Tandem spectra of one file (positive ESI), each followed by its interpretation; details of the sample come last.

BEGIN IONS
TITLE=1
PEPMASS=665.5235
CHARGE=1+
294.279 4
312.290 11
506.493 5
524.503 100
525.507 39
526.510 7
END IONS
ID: Ion C35H74N2O7P+, likely [M+H]+ of C35H73N2O7P; structure open. (p = 0.99). tR 8.9 min.

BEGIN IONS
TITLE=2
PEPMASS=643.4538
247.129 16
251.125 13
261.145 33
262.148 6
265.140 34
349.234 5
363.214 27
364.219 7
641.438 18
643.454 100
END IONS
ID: Not annotated. tR 8.8 min.

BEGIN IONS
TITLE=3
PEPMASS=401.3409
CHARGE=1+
109.063 4
137.058 100 C8H9O2+
138.062 10
151.074 4 C9H11O2+
163.075 11 C10H11O2+
177.090 31 C11H13O2+
191.105 13 C12H15O2+
END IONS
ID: The ion is C27H45O2+. (p = 0.99). tR 8.2 min.
Structure candidates for C27H44O2 [M+H]+, most likely first: CC(=CCCC1(C)CCc2cc(O)cc(C)c2O1)CCCC(C)CCCC(C)C 0.30; none of these 0.70

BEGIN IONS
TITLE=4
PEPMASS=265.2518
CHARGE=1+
79.053 37
81.069 57 C6H9+ loss of C12H24O
83.084 43 C6H11+ loss of C12H22O
93.068 59 C7H9+ loss of C11H24O
95.085 100 C7H11+ loss of C11H22O
97.064 39 C6H9O+ loss of C12H24
107.084 59 C8H11+ loss of C10H22O
121.100 69 C9H13+ loss of C9H20O
135.115 83 C10H15+ loss of C8H18O
265.251 61 C18H33O+ (precursor)
END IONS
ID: The ion is C18H33O+. (p = 1.00). tR 7.9 min.

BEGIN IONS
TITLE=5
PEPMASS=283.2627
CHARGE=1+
81.069 59 C6H9+
83.084 75 C6H11+
93.069 65 C7H9+ loss of C11H26O2
95.084 78 C7H11+ loss of C11H24O2
97.100 90 C7H13+ loss of C11H22O2
107.085 95 C8H11+ loss of C10H24O2
109.100 52 C8H13+ loss of C10H22O2
121.100 98 C9H13+ loss of C9H22O2
135.116 100 C10H15+ loss of C8H20O2
149.131 75 C11H17+ loss of C7H18O2
END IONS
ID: Ion C18H35O2+, likely [M+H]+ of C18H34O2; structure open. Likely class: Fatty Acyls. (p = 0.86). tR 8.3 min.

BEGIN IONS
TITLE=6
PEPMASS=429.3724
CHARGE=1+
95.086 18 C7H11+
109.099 14 C8H13+
119.085 12 C9H11+
135.115 14 C10H15+
159.116 13 C12H15+
175.111 28 C12H15O+
393.351 12
411.362 27
427.357 17
429.372 100 C29H49O2+ (precursor)
END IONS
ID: The ion is C29H49O2+. (p = 0.98). tR 9.2 min.

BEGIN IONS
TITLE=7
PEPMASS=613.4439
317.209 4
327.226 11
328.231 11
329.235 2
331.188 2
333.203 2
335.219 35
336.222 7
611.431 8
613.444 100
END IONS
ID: No confident match or formula. tR 8.4 min.

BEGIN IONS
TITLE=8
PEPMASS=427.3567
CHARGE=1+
109.100 7 C8H13+
149.095 14 C10H13O+
163.111 11 C11H15O+
165.090 100 C10H13O2+
166.093 14
177.090 14 C11H13O2+
191.106 11 C12H15O2+
203.105 8 C13H15O2+
205.122 18 C13H17O2+
427.355 7 C29H47O2+ (precursor)
END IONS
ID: The ion is C29H47O2+. (p = 0.94). tR 8.1 min.
Structure candidates for C29H46O2 [M+H]+, most likely first: CC(C)=CCCC(C)=CCCC(C)CCCC1(C)CCc2c(C)c(O)c(C)c(C)c2O1 0.48; none of these 0.52

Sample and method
Organism or sample type: Homo sapiens
MS platform: maXis
Preparation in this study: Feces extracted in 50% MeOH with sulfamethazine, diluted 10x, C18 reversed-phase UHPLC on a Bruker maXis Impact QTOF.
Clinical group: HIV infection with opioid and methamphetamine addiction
Treatment: no buffer
Method: C18 RP-UHPLC, Bruker maXis Impact
Extract: 50% methanol
Material: feces
Study: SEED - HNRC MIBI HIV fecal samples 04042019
